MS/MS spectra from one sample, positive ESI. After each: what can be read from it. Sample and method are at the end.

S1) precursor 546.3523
73.907	7
86.097	9	C5H12N+
97.101	7	C7H13+
98.984	7	H4O4P+
153.973	7
184.074	100
184.103	9
185.079	10
189.001	7
248.174	8
288.790	8
335.210	9
346.276	8	C22H36NO2+
425.279	12
Interpretation: [M+H]+ of LPC 20:3, C28H52NO7P (rule-based lipid annotation). Elutes at 6.7 min.

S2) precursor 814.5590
102.917	9
131.070	9	C6H11O3+
157.124	10
184.074	100
185.081	25	C9H13O4+
203.130	9
277.273	9
421.283	9
537.392	21	C28H58O7P+
538.397	10
621.416	12
675.448	9
800.579	11
814.559	16	C44H81NO10P+ (precursor)
Interpretation: The ion is C44H81NO10P+. Confidence 0.93. Elutes at 9.9 min.

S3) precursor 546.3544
86.102	12
104.086	10
104.110	28
125.005	16
146.982	25
169.048	11
175.113	11	C12H15O+
184.074	100
185.079	14
195.138	11	C12H19O2+
313.303	13
339.288	14	C21H39O3+
382.071	11
546.351	18	C28H53NO7P+ (precursor)
Interpretation: The ion is C28H53NO7P+. Confidence 0.96. Elutes at 6.8 min.

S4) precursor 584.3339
65.023	10	CH5O3+
137.096	8	C9H13O+
140.067	8
184.074	100
185.074	12
276.149	8
317.044	8
319.150	10
321.954	9
367.925	8
397.231	8
424.982	8
441.268	11
566.326	16	C30H49NO7P+
Interpretation: The ion is C30H51NO8P+. Confidence 0.92. Elutes at 5.5 min.

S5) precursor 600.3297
67.000	5
102.060	6
104.107	25	C5H14NO+
125.000	14	C2H6O4P+
130.936	6
137.002	5
173.132	8	C13H17+
184.073	100
185.079	8
185.990	5
395.165	5
398.941	5
399.259	6
600.327	10	C30H51NO9P+ (precursor)
Interpretation: The ion is C30H51NO9P+. Confidence 0.92. Elutes at 5.2 min.

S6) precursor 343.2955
95.087	13
109.100	9	C8H13+
115.056	6
120.089	6
143.088	6
157.099	6
159.031	7
183.174	13	C12H23O+
200.157	7
201.168	7
240.231	100	C15H30NO+
241.236	22
267.842	6
283.122	7
Interpretation: The ion is C19H39N2O3+. Confidence 0.98. Elutes at 5.5 min.

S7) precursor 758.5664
99.084	12
134.071	12
184.074	100
184.112	13	C13H14N+
208.141	13
215.142	12	C15H19O+
237.111	14	C13H17O4+
286.902	12
340.145	11
384.325	16	C26H42NO+
445.249	13
465.385	13
525.165	12
758.564	14	C42H81NO8P+ (precursor)
Interpretation: PC 34:2, C42H80NO8P, [M+H]+; phosphatidylcholine by its class-specific fragments. Sum composition; the individual chains are not resolved. Elutes at 10.2 min.

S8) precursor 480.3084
93.073	7
97.068	9
97.105	8
105.002	8
111.118	8
119.089	9
135.114	13
181.028	8
246.991	7
299.301	9
337.267	7
339.290	100	C21H39O3+
340.292	26
340.346	9
Interpretation: The ion is C23H47NO7P+. Confidence 0.97. Elutes at 6.8 min.

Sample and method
Organism: Mus musculus
Acquired on: maXis
Preparation in this study: Tissue and swab extracts in ethanol-water (9:1) or methanol-water (1:1) with sulfa drug internal standards; reverse phase C18 LC-MS, ESI positive, maXis impact HD QTOF.
Sex: female
Health: healthy
Method: extraction ethanol-water (9:1); C18 positive ESI
Extract: ethanol-water (9:1)
Genotype: germ free
Title: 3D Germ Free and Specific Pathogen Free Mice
Keywords: mouse
